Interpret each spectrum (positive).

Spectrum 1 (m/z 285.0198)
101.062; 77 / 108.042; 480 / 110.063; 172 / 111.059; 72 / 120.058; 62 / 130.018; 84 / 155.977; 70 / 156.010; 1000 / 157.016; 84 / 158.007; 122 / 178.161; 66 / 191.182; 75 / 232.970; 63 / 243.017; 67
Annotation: [M+H]+ of C10H9ClN4O2S: Sulfaclozine, Nc1ccc(S(=O)(=O)Nc2cncc(Cl)n2)cc1, or an isomer much like it. Likely class: Benzene and substituted derivatives. tR 187 s.
Candidates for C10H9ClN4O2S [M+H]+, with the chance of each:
- Sulfaclozine, Nc1ccc(S(=O)(=O)Nc2cncc(Cl)n2)cc1, p=0.43
- Sulfachloropyridazine, Nc1ccc(S(=O)(=O)Nc2ccc(Cl)nn2)cc1, p=0.27
- none of these, p=0.30

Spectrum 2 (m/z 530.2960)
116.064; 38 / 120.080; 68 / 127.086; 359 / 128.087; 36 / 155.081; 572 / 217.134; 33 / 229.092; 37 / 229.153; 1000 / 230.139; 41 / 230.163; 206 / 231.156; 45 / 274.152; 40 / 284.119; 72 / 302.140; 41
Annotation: Ion C27H40N5O6+, likely [M+H]+ of C27H39N5O6; structure open. Likely class: Polypeptides. tR 210 s.
Candidates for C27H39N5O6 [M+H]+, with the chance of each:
- CCC(C)C(NC(=O)C1CCCN1C(=O)C(Cc1ccccc1)NC(=O)C1CCCN1C(=O)CN)C(=O)O, p=0.49
- CC(C)CC(NC(=O)C1CCCN1C(=O)C(Cc1ccccc1)NC(=O)C1CCCN1C(=O)CN)C(=O)O, p=0.21
- none of these, p=0.30
Annotated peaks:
- 127.086 C6H11N2O+
- 155.081 C7H11N2O2+
- 230.139 C11H20NO4+
- 302.140 C17H20NO4+

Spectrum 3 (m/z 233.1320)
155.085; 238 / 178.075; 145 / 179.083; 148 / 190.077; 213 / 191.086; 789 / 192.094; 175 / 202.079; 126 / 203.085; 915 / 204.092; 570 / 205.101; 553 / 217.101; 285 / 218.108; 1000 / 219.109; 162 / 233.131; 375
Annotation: Composition C18H17+; not identified further. Likely class: Dibenzocycloheptenes. tR 260 s.
Annotated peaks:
- 155.085 C12H11+
- 190.077 C15H10+•
- 191.086 C15H11+
- 203.085 C16H11+
- 205.101 C16H13+
- 217.101 C17H13+
- 218.108 C17H14+•
- 233.131 precursor

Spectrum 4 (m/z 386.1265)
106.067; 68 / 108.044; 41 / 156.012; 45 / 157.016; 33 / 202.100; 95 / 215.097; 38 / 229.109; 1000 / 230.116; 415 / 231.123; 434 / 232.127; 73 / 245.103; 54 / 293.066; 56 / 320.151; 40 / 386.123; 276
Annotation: Ion C18H20N5O3S+, likely [M+H]+ of C18H19N5O3S; structure open. Likely class: Benzene and substituted derivatives. tR 299 s.
Candidates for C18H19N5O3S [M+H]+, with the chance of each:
- Nc1ccc(S(=O)(=O)Nc2nc3ccccc3nc2N2CCOCC2)cc1, p=0.11
- none of these, p=0.89
Annotated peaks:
- 108.044 C6H6NO+
- 156.012 C6H6NO2S+
- 229.109 C12H13N4O+
- 230.116 C12H14N4O+•
- 245.103 C12H13N4O2+
- 293.066 C15H9N4O3+
- 320.151 C18H18N5O+

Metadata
MS platform: maXis
Preparation in this study: UltiMate 3000 UPLC, Kinetex 1.7 µm C18 column (50 x 2.1 mm), maXis Q-TOF (Bruker) with ESI.
Study design: Peptides from Streptomyces sp. DE2E were profiled by LC-MS/MS.
Run type: pooled QC
Method: C18 reversed phase, maXis Q-TOF, ESI
Project: Peptides Streptomyces sp. DE2E
Tags: Streptomyces, Peptides
